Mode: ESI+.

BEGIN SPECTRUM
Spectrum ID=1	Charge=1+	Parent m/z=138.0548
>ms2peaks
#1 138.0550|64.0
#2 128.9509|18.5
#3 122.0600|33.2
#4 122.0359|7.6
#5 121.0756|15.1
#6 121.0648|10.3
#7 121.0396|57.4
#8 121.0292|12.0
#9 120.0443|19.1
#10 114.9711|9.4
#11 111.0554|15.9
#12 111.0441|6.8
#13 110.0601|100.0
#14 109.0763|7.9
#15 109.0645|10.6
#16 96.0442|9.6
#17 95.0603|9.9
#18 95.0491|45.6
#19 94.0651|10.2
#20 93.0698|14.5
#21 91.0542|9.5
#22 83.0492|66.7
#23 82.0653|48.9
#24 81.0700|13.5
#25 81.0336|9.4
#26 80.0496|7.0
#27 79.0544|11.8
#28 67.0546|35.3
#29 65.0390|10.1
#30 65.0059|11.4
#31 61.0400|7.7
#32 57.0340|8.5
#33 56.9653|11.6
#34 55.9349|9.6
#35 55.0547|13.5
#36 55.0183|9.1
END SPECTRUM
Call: Main product ions: 110.0601 C6H8NO+, 83.0492 C5H7O+. The ion is C7H8NO2+. (p = 0.98). Observed at 0.1 min.

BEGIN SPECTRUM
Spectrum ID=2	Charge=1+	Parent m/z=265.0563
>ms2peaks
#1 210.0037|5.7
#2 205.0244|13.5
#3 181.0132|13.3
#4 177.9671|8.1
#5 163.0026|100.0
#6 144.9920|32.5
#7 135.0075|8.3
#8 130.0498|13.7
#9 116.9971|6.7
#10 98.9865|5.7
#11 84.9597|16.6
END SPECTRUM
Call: No annotation. Observed at 0.1 min.

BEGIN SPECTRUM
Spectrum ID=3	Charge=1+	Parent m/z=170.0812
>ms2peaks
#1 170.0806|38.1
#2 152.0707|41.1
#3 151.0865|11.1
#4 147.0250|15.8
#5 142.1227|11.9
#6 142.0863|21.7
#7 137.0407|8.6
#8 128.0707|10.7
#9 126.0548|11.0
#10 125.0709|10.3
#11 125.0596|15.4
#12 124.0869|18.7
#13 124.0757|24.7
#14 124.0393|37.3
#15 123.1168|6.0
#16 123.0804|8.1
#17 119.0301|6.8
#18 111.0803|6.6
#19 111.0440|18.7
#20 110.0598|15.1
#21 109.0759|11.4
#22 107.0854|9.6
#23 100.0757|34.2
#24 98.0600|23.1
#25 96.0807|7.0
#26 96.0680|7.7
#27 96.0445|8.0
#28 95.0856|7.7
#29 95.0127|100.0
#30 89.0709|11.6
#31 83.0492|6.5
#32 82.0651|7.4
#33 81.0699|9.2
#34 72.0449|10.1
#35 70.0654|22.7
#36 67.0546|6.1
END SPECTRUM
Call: Fragment formulas: 152.0707 C8H10NO2+, 124.0393 C6H6NO2+, 95.0127 C5H3O2+. The ion is C8H12NO3+. (p = 0.99). Observed at 0.2 min.

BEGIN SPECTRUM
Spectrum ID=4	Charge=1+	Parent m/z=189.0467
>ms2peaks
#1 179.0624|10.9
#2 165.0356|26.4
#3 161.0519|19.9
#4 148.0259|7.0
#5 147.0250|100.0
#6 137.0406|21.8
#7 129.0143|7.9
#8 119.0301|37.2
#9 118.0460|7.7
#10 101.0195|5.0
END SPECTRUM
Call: No annotation. Observed at 0.2 min.

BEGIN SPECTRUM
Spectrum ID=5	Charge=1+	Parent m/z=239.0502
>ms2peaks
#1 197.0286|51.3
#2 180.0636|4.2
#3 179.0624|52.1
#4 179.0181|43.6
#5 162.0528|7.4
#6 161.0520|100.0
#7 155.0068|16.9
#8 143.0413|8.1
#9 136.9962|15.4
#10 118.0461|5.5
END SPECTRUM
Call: Unknown. Observed at 0.2 min.

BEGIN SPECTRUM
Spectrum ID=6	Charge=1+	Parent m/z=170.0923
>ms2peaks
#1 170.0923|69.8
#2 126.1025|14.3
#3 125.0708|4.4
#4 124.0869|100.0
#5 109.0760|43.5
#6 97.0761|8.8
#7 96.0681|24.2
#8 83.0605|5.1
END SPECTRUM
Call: Fragment formulas: 126.1025 C6H12N3+, 124.0869 C6H10N3+, 109.0760 C6H9N2+, 97.0761 C5H9N2+. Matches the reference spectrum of 3-methylhistidine. Formula C7H11N3O2, ion [M+H]+, structure Cn1cncc1CC(N)C(=O)O. Alternative with the same formula: 1-Methyl-L-histidine (Cn1cnc(CC(N)C(=O)O)c1). Observed at 0.2 min.

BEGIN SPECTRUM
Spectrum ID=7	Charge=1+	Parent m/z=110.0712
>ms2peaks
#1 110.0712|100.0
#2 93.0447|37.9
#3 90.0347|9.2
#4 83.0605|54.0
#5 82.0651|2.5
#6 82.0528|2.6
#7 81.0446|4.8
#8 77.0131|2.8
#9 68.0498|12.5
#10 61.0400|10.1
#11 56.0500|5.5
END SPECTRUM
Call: Main product ions: 93.0447 C5H5N2+, 83.0605 C4H7N2+. Likely formula C5H7N3 ([M+H]+, ion C5H8N3+). (p = 0.88). Observed at 0.2 min.
Candidates for C5H7N3 [M+H]+, with the chance of each: 2-(1H-imidazol-5-yl)ethenamine, NC=Cc1cnc[nH]1, p=0.07; 3,4-diaminopyridine, N=c1cc[nH]cc1N, p=0.04; none of these, p=0.89

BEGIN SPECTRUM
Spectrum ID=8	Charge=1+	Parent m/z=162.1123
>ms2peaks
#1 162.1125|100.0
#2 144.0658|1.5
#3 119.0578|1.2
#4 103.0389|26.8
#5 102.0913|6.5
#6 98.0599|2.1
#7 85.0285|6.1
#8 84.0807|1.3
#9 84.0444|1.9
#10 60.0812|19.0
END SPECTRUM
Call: Fragments: 103.0389 C4H7O3+, 60.0812 C3H10N+. The ion is C7H16NO3+. (p = 1.00). Observed at 0.3 min.

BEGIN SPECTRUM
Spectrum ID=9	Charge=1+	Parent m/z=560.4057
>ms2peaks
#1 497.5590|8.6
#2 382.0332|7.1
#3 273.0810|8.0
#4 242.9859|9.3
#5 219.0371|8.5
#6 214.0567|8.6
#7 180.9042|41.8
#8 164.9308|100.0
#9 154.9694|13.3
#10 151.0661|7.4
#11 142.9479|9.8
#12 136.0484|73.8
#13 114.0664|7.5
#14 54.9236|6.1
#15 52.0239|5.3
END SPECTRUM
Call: Unknown. Observed at 0.3 min.

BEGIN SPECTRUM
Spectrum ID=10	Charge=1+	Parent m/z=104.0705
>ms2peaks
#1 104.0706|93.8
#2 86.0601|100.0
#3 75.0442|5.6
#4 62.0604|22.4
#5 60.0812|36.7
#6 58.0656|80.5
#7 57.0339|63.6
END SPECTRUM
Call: Fragments: 86.0601 C4H8NO+, 58.0656 C3H8N+, 57.0339 C3H5O+. The ion is C4H10NO2+. Class: Carboxylic acids and derivatives. Possibly formed in the source. (p = 1.00). Observed at 0.3 min.

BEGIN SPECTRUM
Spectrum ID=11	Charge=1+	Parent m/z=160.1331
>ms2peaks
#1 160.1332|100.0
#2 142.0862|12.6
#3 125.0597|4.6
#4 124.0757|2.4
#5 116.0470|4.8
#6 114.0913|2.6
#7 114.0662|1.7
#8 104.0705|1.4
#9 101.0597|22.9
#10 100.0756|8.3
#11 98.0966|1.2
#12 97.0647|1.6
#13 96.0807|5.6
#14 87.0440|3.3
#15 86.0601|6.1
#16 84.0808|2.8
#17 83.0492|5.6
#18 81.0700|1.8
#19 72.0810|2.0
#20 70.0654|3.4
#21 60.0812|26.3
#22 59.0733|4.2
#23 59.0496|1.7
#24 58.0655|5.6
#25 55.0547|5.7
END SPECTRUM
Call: Assigned ions: 101.0597 C5H9O2+, 100.0756 C5H10NO+, 60.0812 C3H10N+. The ion is C8H18NO2+. (p = 1.00). Observed at 0.3 min.

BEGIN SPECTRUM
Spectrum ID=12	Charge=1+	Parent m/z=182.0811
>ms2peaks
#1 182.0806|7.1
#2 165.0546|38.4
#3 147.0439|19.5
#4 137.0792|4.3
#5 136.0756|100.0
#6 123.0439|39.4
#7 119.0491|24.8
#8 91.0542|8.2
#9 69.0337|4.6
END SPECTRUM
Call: Losses: CH2O2 (formic acid (or H2O + CO)) to 136.0756. Diagnostic: 136.0756 tyrosine immonium. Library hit: Tyrosine; C9H11NO3; [M+H]+; NC(Cc1ccc(O)cc1)C(=O)O. Class: Carboxylic acids and derivatives. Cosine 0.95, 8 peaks. Observed at 0.3 min.

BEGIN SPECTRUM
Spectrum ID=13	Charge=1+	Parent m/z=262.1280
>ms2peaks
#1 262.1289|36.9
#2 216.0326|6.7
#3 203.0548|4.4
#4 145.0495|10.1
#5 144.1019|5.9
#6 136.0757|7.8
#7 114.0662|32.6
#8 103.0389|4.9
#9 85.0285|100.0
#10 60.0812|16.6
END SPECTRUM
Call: Main product ions: 85.0285 C4H5O2+, 60.0812 C3H10N+. acylcarnitine; CAR 4:1;O2; C11H19NO6; [M+H]+. Observed at 0.4 min.

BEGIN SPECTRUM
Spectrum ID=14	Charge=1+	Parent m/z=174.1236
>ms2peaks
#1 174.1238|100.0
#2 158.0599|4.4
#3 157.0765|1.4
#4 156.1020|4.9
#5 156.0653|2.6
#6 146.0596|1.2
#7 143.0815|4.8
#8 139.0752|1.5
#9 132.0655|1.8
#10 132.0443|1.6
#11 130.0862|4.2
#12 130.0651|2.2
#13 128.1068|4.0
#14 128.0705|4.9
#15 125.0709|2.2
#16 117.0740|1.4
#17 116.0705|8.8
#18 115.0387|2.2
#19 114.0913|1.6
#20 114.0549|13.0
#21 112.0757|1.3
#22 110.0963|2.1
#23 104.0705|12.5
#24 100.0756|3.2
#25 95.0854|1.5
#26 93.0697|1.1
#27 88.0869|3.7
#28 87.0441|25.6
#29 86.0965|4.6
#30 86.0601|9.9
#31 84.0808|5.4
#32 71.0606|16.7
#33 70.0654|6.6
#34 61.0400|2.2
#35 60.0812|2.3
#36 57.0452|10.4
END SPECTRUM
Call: Fragments: 87.0441 C4H7O2+, 71.0606 C3H7N2+. Likely formula C7H15N3O2 ([M+H]+, ion C7H16N3O2+). Class: Carboxylic acids and derivatives. (p = 0.95). Observed at 0.4 min.
Candidates for C7H15N3O2 [M+H]+, with the chance of each: CN=C(NC)NCCCC(=O)O (in silico), p=0.22; none of these, p=0.78

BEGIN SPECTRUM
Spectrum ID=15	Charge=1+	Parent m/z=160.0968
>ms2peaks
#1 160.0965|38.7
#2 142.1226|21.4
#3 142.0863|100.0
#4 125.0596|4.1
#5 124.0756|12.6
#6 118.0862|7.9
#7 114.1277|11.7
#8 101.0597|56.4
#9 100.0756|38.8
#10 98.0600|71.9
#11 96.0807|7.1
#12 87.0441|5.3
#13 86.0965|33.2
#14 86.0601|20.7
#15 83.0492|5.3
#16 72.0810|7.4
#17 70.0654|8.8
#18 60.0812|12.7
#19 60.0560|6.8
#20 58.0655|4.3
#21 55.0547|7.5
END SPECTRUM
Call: Fragments: 142.0863 C7H12NO2+, 101.0597 C5H9O2+, 100.0756 C5H10NO+, 98.0600 C5H8NO+. The ion is C7H14NO3+. Class: Pyrrolidines. (p = 1.00). Observed at 0.4 min.

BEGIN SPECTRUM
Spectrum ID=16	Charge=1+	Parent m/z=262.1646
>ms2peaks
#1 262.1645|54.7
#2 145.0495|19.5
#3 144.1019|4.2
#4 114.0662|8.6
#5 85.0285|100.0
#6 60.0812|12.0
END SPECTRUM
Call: Fragment formulas: 145.0495 C6H9O4+, 85.0285 C4H5O2+. Fragments are those of a acylcarnitine. Mass fits CAR 5:0;O, C12H23NO5, as [M+H]+. The places of the oxygens and of any double bond are not determined. Observed at 0.4 min.

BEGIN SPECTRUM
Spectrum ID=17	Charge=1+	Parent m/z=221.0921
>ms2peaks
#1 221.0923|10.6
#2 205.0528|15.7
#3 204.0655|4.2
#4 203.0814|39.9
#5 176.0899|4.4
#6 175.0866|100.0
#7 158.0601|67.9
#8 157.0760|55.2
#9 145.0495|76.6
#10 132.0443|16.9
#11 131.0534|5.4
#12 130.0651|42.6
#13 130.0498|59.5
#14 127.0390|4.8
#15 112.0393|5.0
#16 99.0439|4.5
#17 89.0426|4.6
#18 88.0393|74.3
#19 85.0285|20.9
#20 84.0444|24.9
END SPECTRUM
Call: Fragments: 175.0866 C10H11N2O+, 158.0601 C10H8NO+, 88.0393 C3H6NO2+. Likely formula C11H12N2O3 ([M+H]+, ion C11H13N2O3+). (p = 0.98). Observed at 0.4 min.
Candidates for C11H12N2O3 [M+H]+, with the chance of each: Oxindolylalanine, NC(CC1C(=O)Nc2ccccc21)C(=O)O, p=0.33; O=C(O)C1CC2(O)c3ccccc3NC2N1, p=0.12; O=CC1CC2(O)c3ccccc3NC2(O)N1, p=0.05; none of these, p=0.50

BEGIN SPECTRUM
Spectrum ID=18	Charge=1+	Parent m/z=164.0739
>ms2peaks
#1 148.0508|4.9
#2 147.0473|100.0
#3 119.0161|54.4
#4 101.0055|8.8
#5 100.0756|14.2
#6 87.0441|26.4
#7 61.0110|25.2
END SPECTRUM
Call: Peaks explained: 147.0473 C6H11O2S+, 119.0161 C4H7O2S+, 101.0055 C4H5OS+, 100.0756 C5H10NO+, 87.0441 C4H7O2+, 61.0110 C2H5S+. The ion is C6H14NO2S+. (p = 1.00). Observed at 0.4 min.

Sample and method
Species: Homo sapiens
Mass spectrometer: Q Exactive
Sample: method: C18 RP-UHPLC, positive mode, Q Exactive; material: urine; clinical group: no diabetes, overweight
Dataset: IIN - Seed Urine Data
